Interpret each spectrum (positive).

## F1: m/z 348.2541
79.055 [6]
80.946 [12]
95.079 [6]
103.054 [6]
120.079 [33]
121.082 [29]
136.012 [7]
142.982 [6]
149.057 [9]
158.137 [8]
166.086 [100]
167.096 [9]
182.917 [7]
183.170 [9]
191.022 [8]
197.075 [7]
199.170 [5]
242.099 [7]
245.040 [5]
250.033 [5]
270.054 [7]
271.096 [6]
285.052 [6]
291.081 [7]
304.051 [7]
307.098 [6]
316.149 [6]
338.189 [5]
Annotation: Main product ions: 166.086 C9H12NO2+, 120.079 C8H10N+, 103.054 C8H7+, 79.055 C6H7+. Ion formula C21H34NO3+; adduct and structure open. Likely class: Carboxylic acids and derivatives. It comes off at 5.2 min.

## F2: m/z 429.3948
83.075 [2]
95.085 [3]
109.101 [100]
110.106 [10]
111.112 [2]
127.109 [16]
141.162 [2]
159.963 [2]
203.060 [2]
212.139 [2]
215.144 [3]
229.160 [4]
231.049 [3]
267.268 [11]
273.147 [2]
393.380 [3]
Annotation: Ion formula C26H53O4+; adduct and structure open. Another ion of the same compound would help confirm this. It comes off at 7.7 min.

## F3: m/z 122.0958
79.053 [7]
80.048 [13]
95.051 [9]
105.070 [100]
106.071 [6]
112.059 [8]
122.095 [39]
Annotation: Fragment formulas: 105.070 C8H9+, 80.048 C5H6N+, 79.053 C6H7+. Phenethylamine, NCCc1ccccc1; C8H11N, [M+H]+. No standard was run. Likely class: Benzene and substituted derivatives. It comes off at 11.4 min.
Possible structures for C8H11N [M+H]+ (probability): Phenethylamine, NCCc1ccccc1: 0.91; something else: 0.09

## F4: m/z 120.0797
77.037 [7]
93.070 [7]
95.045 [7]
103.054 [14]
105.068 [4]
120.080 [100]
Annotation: Fragments: 103.054 C8H7+, 93.070 C7H9+. Ion formula C8H10N+; adduct and structure open. It comes off at 9.2 min.

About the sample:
Species: Escherichia coli
Mass spectrometer: maXis 4G
Material: culture supernatant
Extract: solid-phase extraction, methanol eluate
Medium: tryptic soy broth
Title: AMG Bloom Attack
